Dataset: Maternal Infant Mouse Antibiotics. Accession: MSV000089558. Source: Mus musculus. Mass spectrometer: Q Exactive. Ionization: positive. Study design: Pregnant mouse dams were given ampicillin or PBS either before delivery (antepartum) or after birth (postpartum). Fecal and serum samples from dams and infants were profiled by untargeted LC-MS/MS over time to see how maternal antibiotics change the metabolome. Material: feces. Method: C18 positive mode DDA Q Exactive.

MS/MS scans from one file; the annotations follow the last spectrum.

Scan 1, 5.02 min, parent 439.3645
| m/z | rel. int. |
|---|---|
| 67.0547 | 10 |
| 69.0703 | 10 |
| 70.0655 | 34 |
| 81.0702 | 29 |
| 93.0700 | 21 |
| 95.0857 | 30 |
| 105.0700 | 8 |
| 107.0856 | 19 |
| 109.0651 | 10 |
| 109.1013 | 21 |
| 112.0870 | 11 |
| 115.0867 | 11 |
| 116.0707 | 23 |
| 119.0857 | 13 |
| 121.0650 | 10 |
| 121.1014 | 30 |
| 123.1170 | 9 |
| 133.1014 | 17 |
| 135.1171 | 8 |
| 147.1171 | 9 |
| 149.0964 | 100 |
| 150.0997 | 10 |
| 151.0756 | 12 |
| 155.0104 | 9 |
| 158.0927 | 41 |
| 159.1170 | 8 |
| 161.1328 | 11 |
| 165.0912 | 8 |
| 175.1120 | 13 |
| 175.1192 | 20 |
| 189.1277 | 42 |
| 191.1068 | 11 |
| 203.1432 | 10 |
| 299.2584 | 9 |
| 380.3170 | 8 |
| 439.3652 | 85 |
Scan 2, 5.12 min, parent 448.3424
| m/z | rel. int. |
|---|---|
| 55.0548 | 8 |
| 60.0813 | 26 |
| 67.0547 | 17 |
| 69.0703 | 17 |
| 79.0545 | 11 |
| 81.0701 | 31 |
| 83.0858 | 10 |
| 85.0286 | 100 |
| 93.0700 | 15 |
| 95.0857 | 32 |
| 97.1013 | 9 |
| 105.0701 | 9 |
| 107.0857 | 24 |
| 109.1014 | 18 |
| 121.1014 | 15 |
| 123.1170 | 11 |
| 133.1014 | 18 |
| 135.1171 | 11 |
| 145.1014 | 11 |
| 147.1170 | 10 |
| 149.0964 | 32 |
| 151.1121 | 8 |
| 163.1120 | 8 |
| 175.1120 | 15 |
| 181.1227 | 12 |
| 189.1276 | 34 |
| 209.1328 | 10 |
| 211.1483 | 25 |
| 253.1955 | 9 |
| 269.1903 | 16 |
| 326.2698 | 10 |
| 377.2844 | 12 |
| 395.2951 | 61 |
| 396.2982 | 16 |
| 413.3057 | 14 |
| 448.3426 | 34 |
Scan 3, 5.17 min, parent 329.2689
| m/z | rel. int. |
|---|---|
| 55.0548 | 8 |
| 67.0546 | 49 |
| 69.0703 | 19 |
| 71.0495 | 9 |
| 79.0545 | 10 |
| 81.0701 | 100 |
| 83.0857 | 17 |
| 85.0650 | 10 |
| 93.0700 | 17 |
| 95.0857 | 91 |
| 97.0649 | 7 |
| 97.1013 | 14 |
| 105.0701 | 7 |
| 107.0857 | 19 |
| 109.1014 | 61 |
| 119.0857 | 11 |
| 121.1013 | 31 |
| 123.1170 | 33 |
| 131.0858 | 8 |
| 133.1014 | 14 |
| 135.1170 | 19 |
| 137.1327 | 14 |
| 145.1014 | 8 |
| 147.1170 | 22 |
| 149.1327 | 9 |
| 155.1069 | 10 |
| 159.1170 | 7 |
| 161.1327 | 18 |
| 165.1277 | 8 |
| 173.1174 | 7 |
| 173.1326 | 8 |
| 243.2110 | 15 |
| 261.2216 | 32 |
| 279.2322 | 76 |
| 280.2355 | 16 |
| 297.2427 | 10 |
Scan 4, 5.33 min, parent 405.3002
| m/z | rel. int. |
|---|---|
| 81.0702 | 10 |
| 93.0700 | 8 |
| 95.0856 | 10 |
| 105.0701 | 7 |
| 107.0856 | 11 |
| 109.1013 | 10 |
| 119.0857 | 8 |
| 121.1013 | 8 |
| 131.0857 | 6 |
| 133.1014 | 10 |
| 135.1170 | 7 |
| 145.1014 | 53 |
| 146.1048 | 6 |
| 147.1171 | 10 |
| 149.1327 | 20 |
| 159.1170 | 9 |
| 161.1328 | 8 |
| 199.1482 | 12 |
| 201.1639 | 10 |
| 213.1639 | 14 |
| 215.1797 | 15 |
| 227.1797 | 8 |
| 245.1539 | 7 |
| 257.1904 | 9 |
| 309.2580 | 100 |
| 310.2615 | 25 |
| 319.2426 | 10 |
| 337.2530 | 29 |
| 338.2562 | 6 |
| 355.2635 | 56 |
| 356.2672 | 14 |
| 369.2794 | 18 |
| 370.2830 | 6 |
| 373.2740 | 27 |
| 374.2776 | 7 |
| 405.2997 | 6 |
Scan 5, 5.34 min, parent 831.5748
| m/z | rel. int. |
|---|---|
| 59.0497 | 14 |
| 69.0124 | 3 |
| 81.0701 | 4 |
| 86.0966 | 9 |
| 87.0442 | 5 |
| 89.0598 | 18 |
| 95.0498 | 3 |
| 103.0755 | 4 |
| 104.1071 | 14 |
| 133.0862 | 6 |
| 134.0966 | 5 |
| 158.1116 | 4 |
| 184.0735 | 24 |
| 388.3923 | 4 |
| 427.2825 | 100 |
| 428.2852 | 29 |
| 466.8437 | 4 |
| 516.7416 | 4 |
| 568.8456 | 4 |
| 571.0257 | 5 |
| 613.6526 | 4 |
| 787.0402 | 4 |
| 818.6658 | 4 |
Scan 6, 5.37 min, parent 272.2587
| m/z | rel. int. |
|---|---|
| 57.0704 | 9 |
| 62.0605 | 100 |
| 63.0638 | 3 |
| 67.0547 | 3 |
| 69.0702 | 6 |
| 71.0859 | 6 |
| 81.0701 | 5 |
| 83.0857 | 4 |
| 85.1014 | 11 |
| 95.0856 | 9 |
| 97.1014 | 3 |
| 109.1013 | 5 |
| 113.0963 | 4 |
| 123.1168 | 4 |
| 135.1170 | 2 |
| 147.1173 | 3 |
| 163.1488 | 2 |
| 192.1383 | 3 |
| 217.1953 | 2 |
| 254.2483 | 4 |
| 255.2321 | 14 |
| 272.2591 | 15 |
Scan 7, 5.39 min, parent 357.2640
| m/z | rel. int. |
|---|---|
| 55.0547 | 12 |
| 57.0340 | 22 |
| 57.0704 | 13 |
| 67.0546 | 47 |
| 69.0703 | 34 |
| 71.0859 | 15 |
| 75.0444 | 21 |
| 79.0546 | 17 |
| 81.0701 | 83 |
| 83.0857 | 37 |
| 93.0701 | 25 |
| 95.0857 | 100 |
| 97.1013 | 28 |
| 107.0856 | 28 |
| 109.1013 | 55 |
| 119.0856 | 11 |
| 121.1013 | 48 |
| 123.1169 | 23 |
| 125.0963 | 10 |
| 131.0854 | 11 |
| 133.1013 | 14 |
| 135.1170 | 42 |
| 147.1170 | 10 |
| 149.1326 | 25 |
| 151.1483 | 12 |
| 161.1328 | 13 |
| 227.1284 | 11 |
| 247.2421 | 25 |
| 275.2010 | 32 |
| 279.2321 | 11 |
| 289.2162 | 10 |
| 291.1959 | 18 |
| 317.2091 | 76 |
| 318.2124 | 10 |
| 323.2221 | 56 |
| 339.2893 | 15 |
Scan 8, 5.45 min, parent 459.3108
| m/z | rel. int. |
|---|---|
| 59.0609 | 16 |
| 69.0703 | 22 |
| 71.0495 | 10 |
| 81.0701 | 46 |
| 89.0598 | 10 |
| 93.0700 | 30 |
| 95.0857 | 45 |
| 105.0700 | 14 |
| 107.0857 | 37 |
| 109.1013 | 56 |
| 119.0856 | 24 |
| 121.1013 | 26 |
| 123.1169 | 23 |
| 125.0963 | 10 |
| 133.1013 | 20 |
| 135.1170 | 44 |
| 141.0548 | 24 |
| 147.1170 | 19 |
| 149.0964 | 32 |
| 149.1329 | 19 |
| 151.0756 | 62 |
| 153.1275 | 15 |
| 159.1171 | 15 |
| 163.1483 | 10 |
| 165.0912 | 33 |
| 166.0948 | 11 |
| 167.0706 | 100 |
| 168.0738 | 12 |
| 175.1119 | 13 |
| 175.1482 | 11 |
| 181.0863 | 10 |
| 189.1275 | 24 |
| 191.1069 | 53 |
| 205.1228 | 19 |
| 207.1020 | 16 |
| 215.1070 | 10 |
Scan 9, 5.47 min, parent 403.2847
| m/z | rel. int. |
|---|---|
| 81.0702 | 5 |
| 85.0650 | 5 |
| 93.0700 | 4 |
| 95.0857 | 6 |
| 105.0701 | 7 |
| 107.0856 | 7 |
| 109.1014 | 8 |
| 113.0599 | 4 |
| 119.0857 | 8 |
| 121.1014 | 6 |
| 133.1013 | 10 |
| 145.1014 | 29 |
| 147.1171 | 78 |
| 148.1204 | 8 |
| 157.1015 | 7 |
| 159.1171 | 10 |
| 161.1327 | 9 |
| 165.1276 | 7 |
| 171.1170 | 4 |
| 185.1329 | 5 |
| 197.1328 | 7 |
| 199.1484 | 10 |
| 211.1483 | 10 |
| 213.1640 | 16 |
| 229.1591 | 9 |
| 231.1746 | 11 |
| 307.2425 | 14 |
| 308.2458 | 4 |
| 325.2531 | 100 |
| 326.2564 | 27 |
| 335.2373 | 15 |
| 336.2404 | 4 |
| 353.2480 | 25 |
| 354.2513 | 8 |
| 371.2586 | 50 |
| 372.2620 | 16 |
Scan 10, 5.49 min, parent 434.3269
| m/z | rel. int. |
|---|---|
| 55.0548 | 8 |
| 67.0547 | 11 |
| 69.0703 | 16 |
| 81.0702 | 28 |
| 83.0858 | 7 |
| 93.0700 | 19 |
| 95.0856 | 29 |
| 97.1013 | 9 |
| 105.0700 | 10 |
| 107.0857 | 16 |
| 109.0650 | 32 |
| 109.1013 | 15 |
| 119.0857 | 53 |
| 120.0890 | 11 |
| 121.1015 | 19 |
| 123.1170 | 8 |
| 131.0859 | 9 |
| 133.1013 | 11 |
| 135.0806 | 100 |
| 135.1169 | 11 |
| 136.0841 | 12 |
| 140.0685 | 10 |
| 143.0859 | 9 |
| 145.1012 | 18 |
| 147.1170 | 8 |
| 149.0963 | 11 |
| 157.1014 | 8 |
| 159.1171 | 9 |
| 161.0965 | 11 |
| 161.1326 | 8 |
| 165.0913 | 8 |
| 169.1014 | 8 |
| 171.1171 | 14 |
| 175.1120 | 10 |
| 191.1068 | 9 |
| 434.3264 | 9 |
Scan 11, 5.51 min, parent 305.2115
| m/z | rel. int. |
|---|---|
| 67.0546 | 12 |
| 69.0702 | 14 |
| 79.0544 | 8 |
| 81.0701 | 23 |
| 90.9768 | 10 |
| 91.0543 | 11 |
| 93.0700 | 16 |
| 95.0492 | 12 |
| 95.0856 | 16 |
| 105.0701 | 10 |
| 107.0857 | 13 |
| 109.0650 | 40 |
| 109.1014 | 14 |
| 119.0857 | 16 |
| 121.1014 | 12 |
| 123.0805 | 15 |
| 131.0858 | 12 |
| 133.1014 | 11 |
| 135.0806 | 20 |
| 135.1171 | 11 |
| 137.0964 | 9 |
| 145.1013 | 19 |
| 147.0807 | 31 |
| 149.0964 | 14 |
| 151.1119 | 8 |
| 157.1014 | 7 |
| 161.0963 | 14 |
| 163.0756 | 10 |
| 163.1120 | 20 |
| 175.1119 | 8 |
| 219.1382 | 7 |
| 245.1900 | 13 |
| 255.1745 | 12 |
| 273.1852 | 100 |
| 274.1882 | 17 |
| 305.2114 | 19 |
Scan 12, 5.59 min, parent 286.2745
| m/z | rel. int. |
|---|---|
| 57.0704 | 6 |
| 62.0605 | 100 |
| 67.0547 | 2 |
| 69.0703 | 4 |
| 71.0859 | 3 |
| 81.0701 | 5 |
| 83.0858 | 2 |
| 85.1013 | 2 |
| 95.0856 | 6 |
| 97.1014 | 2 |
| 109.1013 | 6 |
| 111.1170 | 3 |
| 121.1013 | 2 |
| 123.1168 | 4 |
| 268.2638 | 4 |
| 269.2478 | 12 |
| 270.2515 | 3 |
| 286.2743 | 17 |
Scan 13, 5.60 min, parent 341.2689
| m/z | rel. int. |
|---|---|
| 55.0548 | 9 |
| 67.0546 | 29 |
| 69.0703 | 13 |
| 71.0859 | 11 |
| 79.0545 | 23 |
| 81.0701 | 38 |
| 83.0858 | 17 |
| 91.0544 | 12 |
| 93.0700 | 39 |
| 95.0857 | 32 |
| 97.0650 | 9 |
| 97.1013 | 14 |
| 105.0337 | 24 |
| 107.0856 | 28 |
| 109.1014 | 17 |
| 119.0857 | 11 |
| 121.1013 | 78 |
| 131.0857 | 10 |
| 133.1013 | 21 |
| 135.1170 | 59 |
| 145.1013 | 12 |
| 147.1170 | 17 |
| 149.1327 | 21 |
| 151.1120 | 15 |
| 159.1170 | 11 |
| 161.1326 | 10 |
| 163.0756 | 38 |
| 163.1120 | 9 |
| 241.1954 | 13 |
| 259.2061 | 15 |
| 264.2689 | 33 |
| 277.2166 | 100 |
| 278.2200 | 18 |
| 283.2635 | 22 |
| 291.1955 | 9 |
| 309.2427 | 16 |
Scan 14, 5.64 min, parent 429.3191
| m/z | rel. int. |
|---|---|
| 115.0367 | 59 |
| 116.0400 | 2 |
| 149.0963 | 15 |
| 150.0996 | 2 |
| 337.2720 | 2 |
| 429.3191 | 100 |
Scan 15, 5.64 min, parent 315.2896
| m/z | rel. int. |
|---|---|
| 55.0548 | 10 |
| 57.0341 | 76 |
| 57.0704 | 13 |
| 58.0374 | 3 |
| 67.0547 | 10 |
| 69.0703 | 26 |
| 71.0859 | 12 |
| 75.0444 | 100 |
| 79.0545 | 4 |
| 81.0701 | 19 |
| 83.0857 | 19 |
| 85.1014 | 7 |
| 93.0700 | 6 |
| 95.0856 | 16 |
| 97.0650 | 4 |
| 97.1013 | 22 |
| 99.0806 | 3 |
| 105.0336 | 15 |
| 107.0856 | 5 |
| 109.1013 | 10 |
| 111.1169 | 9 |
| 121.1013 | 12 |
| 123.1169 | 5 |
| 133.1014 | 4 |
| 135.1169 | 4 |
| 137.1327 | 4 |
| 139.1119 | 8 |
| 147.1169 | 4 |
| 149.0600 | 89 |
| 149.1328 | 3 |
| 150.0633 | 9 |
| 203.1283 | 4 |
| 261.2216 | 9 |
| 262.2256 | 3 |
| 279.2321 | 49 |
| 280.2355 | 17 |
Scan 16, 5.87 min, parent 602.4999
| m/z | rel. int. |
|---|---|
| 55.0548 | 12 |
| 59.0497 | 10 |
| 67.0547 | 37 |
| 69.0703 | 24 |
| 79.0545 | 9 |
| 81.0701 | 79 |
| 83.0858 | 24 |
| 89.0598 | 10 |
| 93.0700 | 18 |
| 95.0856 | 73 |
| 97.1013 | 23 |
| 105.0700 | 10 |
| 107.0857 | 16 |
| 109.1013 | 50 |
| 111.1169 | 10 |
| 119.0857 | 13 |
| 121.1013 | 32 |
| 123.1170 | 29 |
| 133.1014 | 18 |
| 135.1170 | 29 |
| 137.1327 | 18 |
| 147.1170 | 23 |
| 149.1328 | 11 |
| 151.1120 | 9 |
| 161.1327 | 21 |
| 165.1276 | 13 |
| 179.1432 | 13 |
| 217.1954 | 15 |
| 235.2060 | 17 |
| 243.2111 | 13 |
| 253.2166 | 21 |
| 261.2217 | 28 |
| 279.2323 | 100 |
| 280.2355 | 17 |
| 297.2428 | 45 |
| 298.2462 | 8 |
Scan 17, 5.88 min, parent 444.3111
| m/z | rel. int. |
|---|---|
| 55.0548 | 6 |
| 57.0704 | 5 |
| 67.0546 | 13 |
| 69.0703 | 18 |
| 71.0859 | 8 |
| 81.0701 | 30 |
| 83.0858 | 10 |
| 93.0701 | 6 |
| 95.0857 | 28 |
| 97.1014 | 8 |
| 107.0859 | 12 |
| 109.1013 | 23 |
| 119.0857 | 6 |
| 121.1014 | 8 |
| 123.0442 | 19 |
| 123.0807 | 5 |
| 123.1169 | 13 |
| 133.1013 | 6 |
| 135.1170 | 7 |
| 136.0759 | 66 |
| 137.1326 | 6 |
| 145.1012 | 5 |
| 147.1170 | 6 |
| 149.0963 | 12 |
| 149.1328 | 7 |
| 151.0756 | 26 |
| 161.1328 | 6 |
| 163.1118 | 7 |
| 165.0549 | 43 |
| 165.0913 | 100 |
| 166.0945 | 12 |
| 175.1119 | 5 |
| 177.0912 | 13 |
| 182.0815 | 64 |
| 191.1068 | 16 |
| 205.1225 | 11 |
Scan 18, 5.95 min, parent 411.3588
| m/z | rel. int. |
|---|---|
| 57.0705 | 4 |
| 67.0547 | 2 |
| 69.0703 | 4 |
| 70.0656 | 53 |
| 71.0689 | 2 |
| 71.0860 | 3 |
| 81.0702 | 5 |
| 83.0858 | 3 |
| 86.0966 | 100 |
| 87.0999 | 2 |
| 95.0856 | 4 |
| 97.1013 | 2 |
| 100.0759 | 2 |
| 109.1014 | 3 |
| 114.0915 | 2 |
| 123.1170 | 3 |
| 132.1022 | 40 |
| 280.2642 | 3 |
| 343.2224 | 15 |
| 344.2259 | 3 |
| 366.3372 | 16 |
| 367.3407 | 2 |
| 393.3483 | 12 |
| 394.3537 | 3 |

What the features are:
1 (439.3645): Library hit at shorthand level: FA 18:1 amide of arginine | C24H46N4O3 | [M+H]+. Double-bond position and branching are not determined.
Peaks: m/z 67.0547 C5H7+ | m/z 69.0703 C5H9+ | m/z 70.0655 C4H8N+ | m/z 81.0702 C6H9+ | m/z 93.0700 C7H9+ | m/z 95.0857 C7H11+ | m/z 105.0700 C8H9+ | m/z 107.0856 C8H11+ | m/z 109.1013 C8H13+ | m/z 112.0870 C5H10N3+ | m/z 115.0867 C5H11N2O+ | m/z 116.0707 C5H10NO2+ | m/z 119.0857 C9H11+ | m/z 123.1170 C9H15+ | m/z 147.1171 C11H15+ | m/z 149.0964 C10H13O+ | m/z 151.0756 C9H11O2+ | m/z 158.0927 C6H12N3O2+ | m/z 159.1170 C12H15+ | m/z 161.1328 C12H17+ | m/z 165.0912 C10H13O2+ | m/z 175.1192 C6H15N4O2+ | m/z 189.1277 C13H17O+ | m/z 191.1068 C12H15O2+ | m/z 380.3170 C23H42NO3+ (CH5N3 lost) | m/z 439.3652 precursor
2 (448.3424): Composition C27H46NO4+; not identified further.
Peaks: m/z 55.0548 C4H7+ | m/z 60.0813 C3H10N+ | m/z 67.0547 C5H7+ | m/z 69.0703 C5H9+ | m/z 79.0545 C6H7+ | m/z 81.0701 C6H9+ | m/z 83.0858 C6H11+ | m/z 85.0286 C4H5O2+ | m/z 93.0700 C7H9+ | m/z 95.0857 C7H11+ | m/z 97.1013 C7H13+ | m/z 105.0701 C8H9+ | m/z 107.0857 C8H11+ | m/z 109.1014 C8H13+ | m/z 123.1170 C9H15+ | m/z 145.1014 C11H13+ | m/z 147.1170 C11H15+ | m/z 149.0964 C10H13O+ | m/z 151.1121 C10H15O+ | m/z 163.1120 C11H15O+ | m/z 175.1120 C12H15O+ | m/z 181.1227 C11H17O2+ | m/z 189.1276 C13H17O+ | m/z 209.1328 C16H17+ | m/z 211.1483 C16H19+ | m/z 326.2698 C19H36NO3+ (C8H10O lost) | m/z 377.2844 C27H37O+ (H9NO3 lost) | m/z 395.2951 C27H39O2+ (2 H2O + NH3 lost) | m/z 413.3057 C27H41O3+ (H2O + NH3 lost) | m/z 448.3426 precursor
3 (329.2689): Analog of FA 18:1;O2; mass difference +14.0157, +CH2. (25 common, 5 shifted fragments) Formula C19H36O4, [M+H]+. Reads as one more CH2 (methylated form or homolog). The scaffold is a hypothesis.
Peaks: m/z 55.0548 C4H7+ | m/z 67.0546 C5H7+ | m/z 69.0703 C5H9+ | m/z 71.0495 C4H7O+ | m/z 79.0545 C6H7+ | m/z 81.0701 C6H9+ | m/z 83.0857 C6H11+ | m/z 85.0650 C5H9O+ | m/z 93.0700 C7H9+ | m/z 95.0857 C7H11+ | m/z 97.0649 C6H9O+ | m/z 97.1013 C7H13+ | m/z 105.0701 C8H9+ | m/z 107.0857 C8H11+ | m/z 109.1014 C8H13+ | m/z 119.0857 C9H11+ | m/z 123.1170 C9H15+ | m/z 131.0858 C10H11+ (C9H26O4 lost) | m/z 137.1327 C10H17+ (C9H20O4 lost) | m/z 145.1014 C11H13+ (C8H24O4 lost) | m/z 147.1170 C11H15+ (C8H22O4 lost) | m/z 149.1327 C11H17+ (C8H20O4 lost) | m/z 159.1170 C12H15+ (C7H22O4 lost) | m/z 161.1327 C12H17+ (C7H20O4 lost) | m/z 173.1326 C13H17+ (C6H20O4 lost) | m/z 261.2216 C18H29O+ (CH8O3 lost) | m/z 279.2322 C18H31O2+ (CH6O2 lost)
4 (405.3002): Neutral formula C25H40O4 ([M+H]+); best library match methyl (3alpha)-3-hydroxy-12-oxocholan-24-oate, SMILES COC(=O)CCC(C)C1CCC2C3CCC4CC(O)CCC4(C)C3CC(=O)C12C.
Peaks: m/z 81.0702 C6H9+ | m/z 93.0700 C7H9+ | m/z 95.0856 C7H11+ | m/z 105.0701 C8H9+ | m/z 107.0856 C8H11+ | m/z 109.1013 C8H13+ | m/z 119.0857 C9H11+ | m/z 131.0857 C10H11+ | m/z 145.1014 C11H13+ | m/z 147.1171 C11H15+ | m/z 149.1327 C11H17+ | m/z 159.1170 C12H15+ | m/z 161.1328 C12H17+ | m/z 199.1482 C15H19+ | m/z 201.1639 C15H21+ | m/z 213.1639 C16H21+ (C9H20O4 lost) | m/z 215.1797 C16H23+ (C9H18O4 lost) | m/z 227.1797 C17H23+ (C8H18O4 lost) | m/z 245.1539 C16H21O2+ (C9H20O2 lost) | m/z 309.2580 C23H33+ (C2H8O4 lost) | m/z 319.2426 C24H31+ (CH10O4 lost) | m/z 337.2530 C24H33O+ (CH8O3 lost) | m/z 355.2635 C24H35O2+ (CH6O2 lost) | m/z 369.2794 C25H37O2+ (2 H2O lost) | m/z 373.2740 C24H37O3+ (CH4O lost) | m/z 405.2997 precursor
5 (831.5748): methyl (3alpha)-3-hydroxy-12-oxocholan-24-oate, COC(=O)CCC(C)C1CCC2C3CCC4CC(O)CCC4(C)C3CC(=O)C12C or a close isomer (C25H40O4, [2M+Na]+). This ion alone may not settle the call.
Peaks: m/z 59.0497 C3H7O+ | m/z 87.0442 C4H7O2+ | m/z 103.0755 C5H11O2+ | m/z 184.0735 C9H12O4+• | m/z 427.2825 C25H40NaO4+
6 (272.2587): Level 3: NAE 14:0 | C16H33NO2 | [M+H]+.
Peaks: m/z 57.0704 C4H9+ | m/z 62.0605 C2H8NO+ | m/z 69.0702 C5H9+ | m/z 71.0859 C5H11+ | m/z 81.0701 C6H9+ (C10H25NO2 lost) | m/z 83.0857 C6H11+ (C10H23NO2 lost) | m/z 85.1014 C6H13+ (C10H21NO2 lost) | m/z 95.0856 C7H11+ (C9H23NO2 lost) | m/z 109.1013 C8H13+ (C8H21NO2 lost) | m/z 255.2321 C16H31O2+ (NH3 lost) | m/z 272.2591 precursor
7 (357.2640): Ion C20H37O5+, likely [M+H]+ of C20H36O5; structure open.
Peaks: m/z 55.0547 C4H7+ | m/z 57.0340 C3H5O+ | m/z 57.0704 C4H9+ | m/z 67.0546 C5H7+ | m/z 69.0703 C5H9+ | m/z 71.0859 C5H11+ | m/z 75.0444 C3H7O2+ | m/z 79.0546 C6H7+ | m/z 81.0701 C6H9+ | m/z 83.0857 C6H11+ | m/z 93.0701 C7H9+ | m/z 95.0857 C7H11+ | m/z 97.1013 C7H13+ | m/z 107.0856 C8H11+ | m/z 109.1013 C8H13+ | m/z 119.0856 C9H11+ | m/z 123.1169 C9H15+ | m/z 125.0963 C8H13O+ | m/z 131.0854 C10H11+ | m/z 147.1170 C11H15+ | m/z 149.1326 C11H17+ | m/z 151.1483 C11H19+ | m/z 161.1328 C12H17+ (C8H20O5 lost) | m/z 227.1284 C12H19O4+ (C8H18O lost) | m/z 247.2421 C18H31+ (C2H6O5 lost) | m/z 275.2010 C18H27O2+ (C2H10O3 lost) | m/z 279.2321 C18H31O2+ (C2H6O3 lost) | m/z 289.2162 C19H29O2+ (CH8O3 lost) | m/z 291.1959 C18H27O3+ (C2H10O2 lost) | m/z 323.2221 C19H31O4+ (CH6O lost)
8 (459.3108): Composition C28H43O5+; not identified further. Class: Prenol lipids.
Peaks: m/z 69.0703 C5H9+ | m/z 71.0495 C4H7O+ | m/z 81.0701 C6H9+ | m/z 93.0700 C7H9+ | m/z 95.0857 C7H11+ | m/z 105.0700 C8H9+ | m/z 107.0857 C8H11+ | m/z 109.1013 C8H13+ | m/z 119.0856 C9H11+ | m/z 123.1169 C9H15+ | m/z 125.0963 C8H13O+ | m/z 141.0548 C7H9O3+ | m/z 147.1170 C11H15+ | m/z 149.0964 C10H13O+ | m/z 149.1329 C11H17+ | m/z 151.0756 C9H11O2+ | m/z 153.1275 C10H17O+ | m/z 159.1171 C12H15+ | m/z 163.1483 C12H19+ | m/z 165.0912 C10H13O2+ | m/z 167.0706 C9H11O3+ | m/z 175.1119 C12H15O+ | m/z 175.1482 C13H19+ | m/z 181.0863 C10H13O3+ | m/z 189.1275 C13H17O+ | m/z 191.1069 C12H15O2+ | m/z 205.1228 C13H17O2+ | m/z 207.1020 C12H15O3+ | m/z 215.1070 C14H15O2+
9 (403.2847): Composition C25H39O4+; not identified further.
Peaks: m/z 81.0702 C6H9+ | m/z 85.0650 C5H9O+ | m/z 95.0857 C7H11+ | m/z 105.0701 C8H9+ | m/z 107.0856 C8H11+ | m/z 109.1014 C8H13+ | m/z 113.0599 C6H9O2+ | m/z 119.0857 C9H11+ | m/z 145.1014 C11H13+ | m/z 147.1171 C11H15+ | m/z 157.1015 C12H13+ | m/z 159.1171 C12H15+ | m/z 161.1327 C12H17+ | m/z 165.1276 C11H17O+ | m/z 171.1170 C13H15+ | m/z 185.1329 C14H17+ | m/z 197.1328 C15H17+ | m/z 199.1484 C15H19+ | m/z 211.1483 C16H19+ (C9H20O4 lost) | m/z 213.1640 C16H21+ (C9H18O4 lost) | m/z 229.1591 C16H21O+ (C9H18O3 lost) | m/z 231.1746 C16H23O+ (C9H16O3 lost) | m/z 307.2425 C23H31+ (C2H8O4 lost) | m/z 325.2531 C23H33O+ (C2H6O3 lost) | m/z 335.2373 C24H31O+ (CH8O3 lost) | m/z 353.2480 C24H33O2+ (CH6O2 lost) | m/z 371.2586 C24H35O3+ (CH4O lost)
10 (434.3269): Composition C26H44NO4+; not identified further.
Peaks: m/z 55.0548 C4H7+ | m/z 67.0547 C5H7+ | m/z 69.0703 C5H9+ | m/z 81.0702 C6H9+ | m/z 83.0858 C6H11+ | m/z 93.0700 C7H9+ | m/z 95.0856 C7H11+ | m/z 97.1013 C7H13+ | m/z 105.0700 C8H9+ | m/z 107.0857 C8H11+ | m/z 109.0650 C7H9O+ | m/z 109.1013 C8H13+ | m/z 119.0857 C9H11+ | m/z 123.1170 C9H15+ | m/z 131.0859 C10H11+ | m/z 135.0806 C9H11O+ | m/z 143.0859 C11H11+ | m/z 145.1012 C11H13+ | m/z 147.1170 C11H15+ | m/z 149.0963 C10H13O+ | m/z 157.1014 C12H13+ | m/z 159.1171 C12H15+ | m/z 161.0965 C11H13O+ | m/z 161.1326 C12H17+ | m/z 165.0913 C10H13O2+ | m/z 169.1014 C13H13+ | m/z 171.1171 C13H15+ | m/z 175.1120 C12H15O+ | m/z 191.1068 C12H15O2+ | m/z 434.3264 precursor
11 (305.2115): Composition C19H29O3+; not identified further.
Peaks: m/z 67.0546 C5H7+ | m/z 69.0702 C5H9+ | m/z 79.0544 C6H7+ | m/z 81.0701 C6H9+ | m/z 91.0543 C7H7+ | m/z 93.0700 C7H9+ | m/z 95.0492 C6H7O+ | m/z 95.0856 C7H11+ | m/z 105.0701 C8H9+ | m/z 107.0857 C8H11+ (C11H18O3 lost) | m/z 109.0650 C7H9O+ (C12H20O2 lost) | m/z 109.1014 C8H13+ (C11H16O3 lost) | m/z 119.0857 C9H11+ (C10H18O3 lost) | m/z 123.0805 C8H11O+ (C11H18O2 lost) | m/z 131.0858 C10H11+ (C9H18O3 lost) | m/z 135.0806 C9H11O+ (C10H18O2 lost) | m/z 137.0964 C9H13O+ (C10H16O2 lost) | m/z 145.1013 C11H13+ (C8H16O3 lost) | m/z 147.0807 C10H11O+ (C9H18O2 lost) | m/z 149.0964 C10H13O+ (C9H16O2 lost) | m/z 151.1119 C10H15O+ (C9H14O2 lost) | m/z 157.1014 C12H13+ (C7H16O3 lost) | m/z 161.0963 C11H13O+ (C8H16O2 lost) | m/z 163.0756 C10H11O2+ (C9H18O lost) | m/z 163.1120 C11H15O+ (C8H14O2 lost) | m/z 175.1119 C12H15O+ (C7H14O2 lost) | m/z 219.1382 C14H19O2+ (C5H10O lost) | m/z 245.1900 C17H25O+ (C2H4O2 lost) | m/z 255.1745 C18H23O+ (CH6O2 lost) | m/z 273.1852 C18H25O2+ (CH4O lost) | m/z 305.2114 precursor
12 (286.2745): Putatively Pentadecanoyl Ethanolamide (C17H35NO2, [M+H]+): CCCCCCCCCCCCCCC(=O)NCCO Chain isomers are possible.
Peaks: m/z 57.0704 C4H9+ | m/z 62.0605 C2H8NO+ | m/z 67.0547 C5H7+ | m/z 69.0703 C5H9+ | m/z 71.0859 C5H11+ | m/z 81.0701 C6H9+ | m/z 83.0858 C6H11+ | m/z 85.1013 C6H13+ | m/z 95.0856 C7H11+ (C10H25NO2 lost) | m/z 109.1013 C8H13+ (C9H23NO2 lost) | m/z 268.2638 C17H34NO+ (H2O lost) | m/z 269.2478 C17H33O2+ (NH3 lost) | m/z 286.2743 precursor
13 (341.2689): Ion C20H37O4+, likely [M+H]+ of C20H36O4; structure open. Class: Fatty Acyls.
Peaks: m/z 55.0548 C4H7+ | m/z 67.0546 C5H7+ | m/z 69.0703 C5H9+ | m/z 71.0859 C5H11+ | m/z 79.0545 C6H7+ | m/z 81.0701 C6H9+ | m/z 83.0858 C6H11+ | m/z 91.0544 C7H7+ | m/z 93.0700 C7H9+ | m/z 95.0857 C7H11+ | m/z 97.0650 C6H9O+ | m/z 97.1013 C7H13+ | m/z 105.0337 C7H5O+ | m/z 107.0856 C8H11+ | m/z 109.1014 C8H13+ | m/z 119.0857 C9H11+ | m/z 131.0857 C10H11+ | m/z 145.1013 C11H13+ (C9H24O4 lost) | m/z 147.1170 C11H15+ (C9H22O4 lost) | m/z 149.1327 C11H17+ (C9H20O4 lost) | m/z 151.1120 C10H15O+ (C10H22O3 lost) | m/z 159.1170 C12H15+ (C8H22O4 lost) | m/z 161.1326 C12H17+ (C8H20O4 lost) | m/z 163.0756 C10H11O2+ (C10H26O2 lost) | m/z 163.1120 C11H15O+ (C9H22O3 lost) | m/z 241.1954 C18H25+ (C2H12O4 lost) | m/z 259.2061 C18H27O+ (C2H10O3 lost) | m/z 277.2166 C18H29O2+ (C2H8O2 lost) | m/z 283.2635 C18H35O2+ (C2H2O2 lost) | m/z 309.2427 C19H33O3+ (CH4O lost)
Chance of each structure for C20H36O4 [M+H]+: dimethyl (E)-octadec-9-enedioate, COC(=O)CCCCCCCC=CCCCCCCCC(=O)OC 43% | not listed 57%
14 (429.3191): Ion C22H46NaO6+, likely [M+Na]+ of C22H46O6; structure open.
Peaks: m/z 115.0367 C3H8NaO3+ | m/z 149.0963 C10H13O+ | m/z 429.3191 precursor
15 (315.2896): Ion C19H39O3+, likely [M+H]+ of C19H38O3; structure open.
Peaks: m/z 55.0548 C4H7+ | m/z 57.0341 C3H5O+ | m/z 57.0704 C4H9+ | m/z 67.0547 C5H7+ | m/z 69.0703 C5H9+ | m/z 71.0859 C5H11+ | m/z 75.0444 C3H7O2+ | m/z 79.0545 C6H7+ | m/z 81.0701 C6H9+ | m/z 83.0857 C6H11+ | m/z 85.1014 C6H13+ | m/z 93.0700 C7H9+ | m/z 95.0856 C7H11+ | m/z 97.1013 C7H13+ | m/z 107.0856 C8H11+ | m/z 109.1013 C8H13+ | m/z 111.1169 C8H15+ | m/z 123.1169 C9H15+ (C10H24O3 lost) | m/z 139.1119 C9H15O+ (C10H24O2 lost)
16 (602.4999): Composition C34H68NO7+; not identified further.
Peaks: m/z 55.0548 C4H7+ | m/z 59.0497 C3H7O+ | m/z 67.0547 C5H7+ | m/z 69.0703 C5H9+ | m/z 79.0545 C6H7+ | m/z 81.0701 C6H9+ | m/z 83.0858 C6H11+ | m/z 93.0700 C7H9+ | m/z 95.0856 C7H11+ | m/z 97.1013 C7H13+ | m/z 105.0700 C8H9+ | m/z 107.0857 C8H11+ | m/z 109.1013 C8H13+ | m/z 111.1169 C8H15+ | m/z 119.0857 C9H11+ | m/z 123.1170 C9H15+ | m/z 137.1327 C10H17+ | m/z 147.1170 C11H15+ | m/z 149.1328 C11H17+ | m/z 151.1120 C10H15O+ | m/z 161.1327 C12H17+ | m/z 165.1276 C11H17O+ | m/z 179.1432 C12H19O+ | m/z 217.1954 C16H25+ | m/z 235.2060 C16H27O+ | m/z 243.2111 C18H27+ | m/z 253.2166 C16H29O2+ | m/z 261.2217 C18H29O+ | m/z 279.2323 C18H31O2+ | m/z 297.2428 C18H33O3+
17 (444.3111): Ion C27H42NO4+, likely [M+H]+ of C27H41NO4; structure open. Class: Carboxylic acids and derivatives.
Peaks: m/z 55.0548 C4H7+ | m/z 57.0704 C4H9+ | m/z 67.0546 C5H7+ | m/z 69.0703 C5H9+ | m/z 71.0859 C5H11+ | m/z 81.0701 C6H9+ | m/z 83.0858 C6H11+ | m/z 93.0701 C7H9+ | m/z 95.0857 C7H11+ | m/z 97.1014 C7H13+ | m/z 107.0859 C8H11+ | m/z 109.1013 C8H13+ | m/z 119.0857 C9H11+ | m/z 123.0442 C7H7O2+ | m/z 123.0807 C8H11O+ | m/z 123.1169 C9H15+ | m/z 136.0759 C8H10NO+ | m/z 137.1326 C10H17+ | m/z 145.1012 C11H13+ | m/z 147.1170 C11H15+ | m/z 149.0963 C10H13O+ | m/z 149.1328 C11H17+ | m/z 151.0756 C9H11O2+ | m/z 161.1328 C12H17+ | m/z 163.1118 C11H15O+ | m/z 165.0549 C9H9O3+ | m/z 165.0913 C10H13O2+ | m/z 175.1119 C12H15O+ | m/z 177.0912 C11H13O2+ | m/z 182.0815 C9H12NO3+ | m/z 191.1068 C12H15O2+ | m/z 205.1225 C13H17O2+
18 (411.3588): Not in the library, but it fragments like FA 19:1 amide of leucine offset by +0.9952 = +N -CH. (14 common, 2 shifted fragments) So [M+H]+ of C24H46N2O3. The scaffold is a hypothesis.
Peaks: m/z 57.0705 C4H9+ | m/z 67.0547 C5H7+ | m/z 69.0703 C5H9+ | m/z 70.0656 C4H8N+ | m/z 71.0860 C5H11+ | m/z 81.0702 C6H9+ | m/z 83.0858 C6H11+ | m/z 86.0966 C5H12N+ | m/z 95.0856 C7H11+ | m/z 97.1013 C7H13+ | m/z 109.1014 C8H13+ | m/z 123.1170 C9H15+ | m/z 132.1022 C6H14NO2+ | m/z 280.2642 C18H34NO+ (C6H13NO2 lost)
